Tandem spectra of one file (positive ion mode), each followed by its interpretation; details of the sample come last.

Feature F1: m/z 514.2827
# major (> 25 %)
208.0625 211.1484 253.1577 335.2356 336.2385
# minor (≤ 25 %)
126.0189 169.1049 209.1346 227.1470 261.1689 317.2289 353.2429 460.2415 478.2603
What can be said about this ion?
The ion is C26H44NO7S+. RT = 244 s.
Peak formulas, by exact mass: 478.2603: C26H40NO5S+; 335.2356: C24H31O+; 253.1577: C18H21O+; 227.1470: C13H23OS+; 211.1484: C16H19+; 209.1346: C13H21S+; 208.0625: C7H14NO4S+; 169.1049: C10H17S+; 126.0189: C5H4NO3+

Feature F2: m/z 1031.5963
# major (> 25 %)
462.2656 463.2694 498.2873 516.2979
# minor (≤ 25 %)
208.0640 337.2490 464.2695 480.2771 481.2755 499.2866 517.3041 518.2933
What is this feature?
The ion is C52H91N2O14S2+. RT = 260 s.
Peak formulas, by exact mass: 208.0640: C7H14NO4S+
Candidates for C26H45NO7S [2M+H]+, with the chance of each: Taurocholic acid, CC(CCC(=O)NCCS(=O)(=O)O)C1CCC2C3C(O)CC4CC(O)CCC4(C)C3CC(O)C12C, p=0.30; CC1CC(O)CC2CC(O)C3C(CC(O)C4(C)C(C(C)CCC(=O)NCCS(=O)(=O)O)CCC34)C12, p=0.03; something else, p=0.67

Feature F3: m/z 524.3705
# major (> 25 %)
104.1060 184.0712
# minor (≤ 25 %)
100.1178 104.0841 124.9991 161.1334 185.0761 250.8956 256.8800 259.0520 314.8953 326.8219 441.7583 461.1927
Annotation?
LPC 18:0, C26H54NO7P, [M+H]+; lysophosphatidylcholine by its class-specific fragments. RT = 341 s.
Peak formulas, by exact mass: 184.0712: C5H15NO4P+; 161.1334: C12H17+; 124.9991: C2H6O4P+; 104.1060: C5H14NO+

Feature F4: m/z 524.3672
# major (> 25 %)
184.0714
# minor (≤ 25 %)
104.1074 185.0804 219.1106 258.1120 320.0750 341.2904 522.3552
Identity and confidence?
lysophosphatidylcholine; LPC 18:0; C26H54NO7P; [M+H]+. The spectrum gives chain length, not branching or attachment site. RT = 345 s.
Peak formulas, by exact mass: 185.0804: C9H13O4+; 184.0714: C5H15NO4P+; 104.1074: C5H14NO+

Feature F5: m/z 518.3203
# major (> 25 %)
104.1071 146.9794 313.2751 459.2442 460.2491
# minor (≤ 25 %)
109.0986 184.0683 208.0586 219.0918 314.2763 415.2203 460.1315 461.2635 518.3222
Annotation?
C24H50NO7P, [M+Na]+: LPC 16:0 or an isomer (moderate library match). Branching and the place of the chain on the backbone are not determined. RT = 355 s.
Peak formulas, by exact mass: 518.3222: C24H50NNaO7P+ precursor; 459.2442: C21H41NaO7P+; 415.2203: C19H37NaO6P+; 313.2751: C19H37O3+; 104.1071: C5H14NO+

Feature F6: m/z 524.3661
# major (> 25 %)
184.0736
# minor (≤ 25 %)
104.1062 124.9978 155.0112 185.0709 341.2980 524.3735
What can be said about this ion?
The ion is C26H55NO7P+. RT = 375 s.
Peak formulas, by exact mass: 524.3735: C26H55NO7P+ precursor; 104.1062: C5H14NO+

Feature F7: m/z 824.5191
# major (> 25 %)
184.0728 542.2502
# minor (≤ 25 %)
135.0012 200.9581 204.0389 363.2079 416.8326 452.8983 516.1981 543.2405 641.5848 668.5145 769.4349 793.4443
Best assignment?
[M+H]+ of PC 40:11, C48H74NO8P (rule-based lipid annotation). RT = 450 s.
Peak formulas, by exact mass: 184.0728: C5H15NO4P+

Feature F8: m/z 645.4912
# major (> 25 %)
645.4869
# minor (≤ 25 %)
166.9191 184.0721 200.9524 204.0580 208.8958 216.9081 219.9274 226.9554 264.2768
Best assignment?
Fragments are those of a sphingomyelin. Mass fits SM 30:2;O2, C35H69N2O6P, as [M+H]+. Sum composition; the individual chains are not resolved. RT = 505 s.
Peak formulas, by exact mass: 184.0721: C5H15NO4P+

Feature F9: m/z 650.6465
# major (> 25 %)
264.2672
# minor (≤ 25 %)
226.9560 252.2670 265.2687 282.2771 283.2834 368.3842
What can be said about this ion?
[M+H]+ of Cer 18:1;O2/24:0, C42H83NO3 (rule-based lipid annotation). RT = 582 s.
Peak formulas, by exact mass: 282.2771: C18H36NO+; 264.2672: C18H34N+; 252.2670: C17H34N+

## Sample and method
Mass spectrometer: maXis
Method: positive mode LC-MS/MS, maXis
Run type: blank
Project: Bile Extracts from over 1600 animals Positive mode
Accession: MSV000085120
